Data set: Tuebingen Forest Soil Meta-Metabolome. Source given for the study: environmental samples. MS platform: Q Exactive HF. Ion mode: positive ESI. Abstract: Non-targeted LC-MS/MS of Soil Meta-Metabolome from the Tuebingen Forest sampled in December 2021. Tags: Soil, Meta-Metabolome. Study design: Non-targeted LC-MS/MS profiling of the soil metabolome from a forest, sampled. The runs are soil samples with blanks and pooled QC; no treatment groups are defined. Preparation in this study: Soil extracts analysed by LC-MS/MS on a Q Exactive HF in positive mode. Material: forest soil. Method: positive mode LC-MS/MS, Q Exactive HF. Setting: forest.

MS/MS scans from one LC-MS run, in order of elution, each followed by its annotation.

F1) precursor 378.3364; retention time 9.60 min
- > 60 %: 89.060, 74.097
- 25–60 %: 195.121, 133.085
- 5–25 %: 223.148, 197.132 [C15H17+], 183.117 [C14H15+], 181.101, 169.101 [C13H13+], 159.117, 147.117, 145.101, 131.086, 121.101, 109.101 [C8H13+], 107.086 [C8H11+], 95.086 [C7H11+], 93.070 [C7H9+], 81.070 [C6H9+], 69.070 [C5H9+], 67.055 [C5H7+], 57.071 [C4H9+]
What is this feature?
Ion formula C24H44NO2+; adduct and structure open.

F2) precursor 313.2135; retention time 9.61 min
- > 60 %: 313.214 [precursor]
- 25–60 %: 187.112 [C13H15O+]
- 5–25 %: 269.190, 227.143, 213.127, 199.112, 188.115, 185.096, 147.117, 147.080 [C10H11O+], 133.101, 131.085, 121.101, 109.101 [C8H13+], 107.086 [C8H11+], 95.086 [C7H11+], 81.070 [C6H9+], 69.071 [C5H9+], 60.045
- ≤ 5 %: 159.080 [C11H11O+], 145.101, 145.065 [C10H9O+]
What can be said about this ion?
Ion formula C19H30NaO2+; adduct and structure open. This ion alone may not settle the call.

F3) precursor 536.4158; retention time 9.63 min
- > 60 %: 95.086 [C7H11+], 81.070 [C6H9+], 74.097
- 25–60 %: 427.341 [C25H47O5+], 409.331 [C25H45O4+], 136.062, 135.117, 133.101, 123.117, 121.101, 109.101 [C8H13+], 107.086 [C8H11+], 97.102 [C7H13+], 93.070 [C7H9+], 83.086 [C6H11+], 69.071 [C5H9+], 67.055 [C5H7+], 57.071 [C4H9+]
- 5–25 %: 105.070 [C8H9+], 71.086 [C5H11+], 60.045, 55.055 [C4H7+]
What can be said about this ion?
Ion formula C28H58NO8+; adduct and structure open. Likely class: Glycerolipids.

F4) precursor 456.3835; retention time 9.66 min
- > 60 %: 456.383 [precursor]
- 25–60 %: 169.122, 143.085 [C11H11+], 133.101, 123.117, 109.101 [C8H13+], 107.086 [C8H11+], 95.086 [C7H11+], 81.070 [C6H9+], 69.070 [C5H9+], 60.045 [C2H6NO+], 57.071 [C4H9+]
- 5–25 %: 379.335, 151.112, 145.101, 135.117, 121.101, 105.070 [C8H9+], 93.070 [C7H9+], 83.086 [C6H11+], 71.086 [C5H11+], 67.055 [C5H7+]
What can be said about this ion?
Level 3: related to the [M+H]+ ion of a known compound, CC(C)CCCC(C)C1CCC2C3CC=C4CC(NC(C)(C)C(=O)O)CCC4(C)C3CCC12C, with -CH4 (-16.0313 Da). Likely C30H49NO2, observed as [M+H]+. The link is tentative.

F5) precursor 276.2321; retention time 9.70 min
- > 60 %: 276.232 [precursor], 121.101, 109.101 [C8H13+], 96.081 [C6H10N+], 95.086 [C7H11+], 93.070 [C7H9+], 81.070 [C6H9+]
- 25–60 %: 217.195 [C16H25+], 161.132 [C12H17+], 147.117, 135.117, 133.101, 123.117, 119.086 [C9H11+], 110.097 [C7H12N+], 107.086 [C8H11+], 105.070 [C8H9+], 79.055 [C6H7+], 69.070 [C5H9+], 67.055 [C5H7+]
- 5–25 %: 138.091 [C8H12NO+], 70.066 [C4H8N+]
Which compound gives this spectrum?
Tentative composition C18H30NO+.
